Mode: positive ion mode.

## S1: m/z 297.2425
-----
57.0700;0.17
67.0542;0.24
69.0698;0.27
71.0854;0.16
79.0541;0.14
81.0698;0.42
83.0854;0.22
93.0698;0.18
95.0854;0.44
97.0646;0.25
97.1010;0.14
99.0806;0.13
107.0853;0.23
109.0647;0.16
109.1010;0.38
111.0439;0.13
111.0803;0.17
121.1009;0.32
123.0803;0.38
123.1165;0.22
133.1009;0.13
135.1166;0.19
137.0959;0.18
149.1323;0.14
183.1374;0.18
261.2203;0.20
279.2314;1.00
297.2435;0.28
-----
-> The ion is C18H33O3+. Observed at 11.0 min. Energy setting: 32.
Peak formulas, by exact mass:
297.2435: C18H33O3+ (precursor)
279.2314: C18H31O2+ (H2O lost)
261.2203: C18H29O+ (2 H2O lost)
183.1374: C11H19O2+ (C7H14O lost)
149.1323: C11H17+ (C7H16O3 lost)
137.0959: C9H13O+ (C9H20O2 lost)
135.1166: C10H15+ (C8H18O3 lost)
133.1009: C10H13+ (C8H20O3 lost)
111.0803: C7H11O+ (C11H22O2 lost)
111.0439: C6H7O2+ (C12H26O lost)
109.1010: C8H13+ (C10H20O3 lost)
109.0647: C7H9O+ (C11H24O2 lost)
107.0853: C8H11+ (C10H22O3 lost)
99.0806: C6H11O+ (C12H22O2 lost)
97.1010: C7H13+
97.0646: C6H9O+
95.0854: C7H11+
93.0698: C7H9+
83.0854: C6H11+
81.0698: C6H9+
79.0541: C6H7+
71.0854: C5H11+
69.0698: C5H9+
67.0542: C5H7+
57.0700: C4H9+

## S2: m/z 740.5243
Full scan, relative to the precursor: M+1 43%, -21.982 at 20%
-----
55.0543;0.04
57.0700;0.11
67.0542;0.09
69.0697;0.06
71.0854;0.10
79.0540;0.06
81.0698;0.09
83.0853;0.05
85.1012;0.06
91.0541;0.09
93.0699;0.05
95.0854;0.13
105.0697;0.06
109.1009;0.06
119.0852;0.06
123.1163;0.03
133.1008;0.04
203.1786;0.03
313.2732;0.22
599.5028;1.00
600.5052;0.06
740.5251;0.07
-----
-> Lipid: PE 36:4 (C41H74NO8P, [M+H]+). Observed at 11.1 min. Energy setting: 32.
Peak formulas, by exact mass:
740.5251: C41H75NO8P+ (precursor)
599.5028: C39H67O4+ (C2H8NO4P lost)
313.2732: C19H37O3+
133.1008: C10H13+
119.0852: C9H11+
109.1009: C8H13+
105.0697: C8H9+
95.0854: C7H11+
93.0699: C7H9+
91.0541: C7H7+
85.1012: C6H13+
83.0853: C6H11+
81.0698: C6H9+
79.0540: C6H7+
71.0854: C5H11+
69.0697: C5H9+
67.0542: C5H7+
57.0700: C4H9+
55.0543: C4H7+

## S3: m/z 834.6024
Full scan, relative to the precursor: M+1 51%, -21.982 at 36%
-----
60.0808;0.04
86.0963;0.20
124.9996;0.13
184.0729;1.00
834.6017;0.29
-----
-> [M+H]+ of PC 40:6, C48H84NO8P (rule-based lipid annotation). Sum composition; the individual chains are not resolved. Observed at 11.1 min. Energy setting: 32.
Peak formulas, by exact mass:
834.6017: C48H85NO8P+ (precursor)
184.0729: C5H15NO4P+
124.9996: C2H6O4P+
86.0963: C5H12N+
60.0808: C3H10N+

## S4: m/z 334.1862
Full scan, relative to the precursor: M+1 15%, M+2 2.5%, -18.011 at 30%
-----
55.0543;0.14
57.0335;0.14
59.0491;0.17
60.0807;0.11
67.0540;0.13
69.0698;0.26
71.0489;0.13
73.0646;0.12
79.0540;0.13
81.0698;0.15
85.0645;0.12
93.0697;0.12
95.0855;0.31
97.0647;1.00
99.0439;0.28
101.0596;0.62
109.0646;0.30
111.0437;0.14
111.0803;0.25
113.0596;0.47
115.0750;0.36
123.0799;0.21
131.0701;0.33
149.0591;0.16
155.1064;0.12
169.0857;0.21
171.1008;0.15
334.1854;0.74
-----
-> The ion is C15H28NO7+. Observed at 11.1 min. Energy setting: 32.
Peak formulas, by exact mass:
334.1854: C15H28NO7+ (precursor)
171.1008: C9H15O3+ (C6H13NO4 lost)
169.0857: C9H13O3+ (C6H15NO4 lost)
155.1064: C9H15O2+ (C6H13NO5 lost)
149.0591: C9H9O2+ (C6H19NO5 lost)
131.0701: C6H11O3+
115.0750: C6H11O2+
113.0596: C6H9O2+
111.0803: C7H11O+
111.0437: C6H7O2+
109.0646: C7H9O+
101.0596: C5H9O2+
99.0439: C5H7O2+
97.0647: C6H9O+
95.0855: C7H11+
93.0697: C7H9+
85.0645: C5H9O+
81.0698: C6H9+
79.0540: C6H7+
73.0646: C4H9O+
71.0489: C4H7O+
69.0698: C5H9+
67.0540: C5H7+
59.0491: C3H7O+
57.0335: C3H5O+
55.0543: C4H7+

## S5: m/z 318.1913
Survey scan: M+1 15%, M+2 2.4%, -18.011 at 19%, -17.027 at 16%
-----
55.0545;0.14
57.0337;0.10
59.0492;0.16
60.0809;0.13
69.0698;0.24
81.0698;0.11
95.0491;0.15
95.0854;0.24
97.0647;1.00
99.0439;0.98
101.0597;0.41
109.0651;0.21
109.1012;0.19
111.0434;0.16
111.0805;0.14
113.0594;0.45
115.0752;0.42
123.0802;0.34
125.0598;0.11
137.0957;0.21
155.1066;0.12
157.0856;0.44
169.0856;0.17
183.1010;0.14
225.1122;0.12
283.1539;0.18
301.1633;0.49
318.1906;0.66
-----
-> The ion is C15H28NO6+. Observed at 11.1 min. Energy setting: 32.
Peak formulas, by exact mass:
318.1906: C15H28NO6+ (precursor)
301.1633: C15H25O6+ (NH3 lost)
283.1539: C15H23O5+ (H2O + NH3 lost)
225.1122: C12H17O4+ (C3H11NO2 lost)
183.1010: C10H15O3+ (C5H13NO3 lost)
169.0856: C9H13O3+ (C6H15NO3 lost)
157.0856: C8H13O3+ (C7H15NO3 lost)
155.1066: C9H15O2+ (C6H13NO4 lost)
137.0957: C9H13O+ (C6H15NO5 lost)
125.0598: C7H9O2+ (C8H19NO4 lost)
115.0752: C6H11O2+
113.0594: C6H9O2+
111.0805: C7H11O+
111.0434: C6H7O2+
109.1012: C8H13+
109.0651: C7H9O+
101.0597: C5H9O2+
99.0439: C5H7O2+
97.0647: C6H9O+
95.0854: C7H11+
95.0491: C6H7O+
81.0698: C6H9+
69.0698: C5H9+
59.0492: C3H7O+
57.0337: C3H5O+
55.0545: C4H7+

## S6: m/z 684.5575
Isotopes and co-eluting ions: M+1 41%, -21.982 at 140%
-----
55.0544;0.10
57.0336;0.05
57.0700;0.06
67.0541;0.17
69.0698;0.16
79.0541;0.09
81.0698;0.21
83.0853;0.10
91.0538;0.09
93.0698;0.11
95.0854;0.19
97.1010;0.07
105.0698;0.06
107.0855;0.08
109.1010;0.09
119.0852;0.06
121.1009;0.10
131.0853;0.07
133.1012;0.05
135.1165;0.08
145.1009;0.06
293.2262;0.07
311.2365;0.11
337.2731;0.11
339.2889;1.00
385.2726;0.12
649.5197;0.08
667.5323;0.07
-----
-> Tentative composition C43H74NO5+. Observed at 11.1 min. Energy setting: 32.
Peak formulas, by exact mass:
667.5323: C43H71O5+ (NH3 lost)
649.5197: C43H69O4+ (H2O + NH3 lost)
385.2726: C25H37O3+
339.2889: C21H39O3+
337.2731: C21H37O3+
311.2365: C22H31O+
293.2262: C22H29+
145.1009: C11H13+
135.1165: C10H15+
133.1012: C10H13+
131.0853: C10H11+
119.0852: C9H11+
109.1010: C8H13+
107.0855: C8H11+
105.0698: C8H9+
97.1010: C7H13+
95.0854: C7H11+
93.0698: C7H9+
91.0538: C7H7+
83.0853: C6H11+
81.0698: C6H9+
79.0541: C6H7+
69.0698: C5H9+
67.0541: C5H7+
57.0700: C4H9+
57.0336: C3H5O+
55.0544: C4H7+

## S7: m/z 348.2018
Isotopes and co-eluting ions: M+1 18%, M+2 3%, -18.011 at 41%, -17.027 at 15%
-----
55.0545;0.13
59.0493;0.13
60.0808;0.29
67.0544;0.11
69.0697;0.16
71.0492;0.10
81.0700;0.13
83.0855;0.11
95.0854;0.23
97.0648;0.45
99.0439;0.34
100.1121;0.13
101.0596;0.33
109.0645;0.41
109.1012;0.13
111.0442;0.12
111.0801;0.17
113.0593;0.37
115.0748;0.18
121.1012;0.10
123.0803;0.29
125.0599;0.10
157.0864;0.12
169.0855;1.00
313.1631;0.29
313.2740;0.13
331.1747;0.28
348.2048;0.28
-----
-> The ion is C16H30NO7+. Observed at 11.1 min. Energy setting: 32.
Peak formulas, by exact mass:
348.2048: C16H30NO7+ (precursor)
331.1747: C16H27O7+ (NH3 lost)
313.1631: C16H25O6+ (H2O + NH3 lost)
169.0855: C9H13O3+ (C7H17NO4 lost)
157.0864: C8H13O3+ (C8H17NO4 lost)
125.0599: C7H9O2+
115.0748: C6H11O2+
113.0593: C6H9O2+
111.0801: C7H11O+
111.0442: C6H7O2+
109.1012: C8H13+
109.0645: C7H9O+
101.0596: C5H9O2+
99.0439: C5H7O2+
97.0648: C6H9O+
95.0854: C7H11+
83.0855: C6H11+
81.0700: C6H9+
71.0492: C4H7O+
69.0697: C5H9+
67.0544: C5H7+
59.0493: C3H7O+
55.0545: C4H7+

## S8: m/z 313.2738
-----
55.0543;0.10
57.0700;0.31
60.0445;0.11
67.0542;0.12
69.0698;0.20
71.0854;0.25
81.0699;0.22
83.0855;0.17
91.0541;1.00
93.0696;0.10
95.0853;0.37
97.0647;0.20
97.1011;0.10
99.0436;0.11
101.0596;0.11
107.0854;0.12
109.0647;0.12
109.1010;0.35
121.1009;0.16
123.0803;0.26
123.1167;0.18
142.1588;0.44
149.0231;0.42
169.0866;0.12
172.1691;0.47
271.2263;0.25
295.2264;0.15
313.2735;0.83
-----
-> The ion is C19H37O3+. May be an in-source fragment. Observed at 11.1 min. Energy setting: 32.
Peak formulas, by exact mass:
313.2735: C19H37O3+ (precursor)
271.2263: C16H31O3+ (C3H6 lost)
109.1010: C8H13+
109.0647: C7H9O+
107.0854: C8H11+
101.0596: C5H9O2+
99.0436: C5H7O2+
97.1011: C7H13+
97.0647: C6H9O+
95.0853: C7H11+
93.0696: C7H9+
91.0541: C7H7+
83.0855: C6H11+
81.0699: C6H9+
71.0854: C5H11+
69.0698: C5H9+
67.0542: C5H7+
57.0700: C4H9+
55.0543: C4H7+

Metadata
Sample origin: Mus musculus
Instrument: Thermo Q Exactive HF hybrid Orbitrap
Material: liver
Medium: standard chow diet
Data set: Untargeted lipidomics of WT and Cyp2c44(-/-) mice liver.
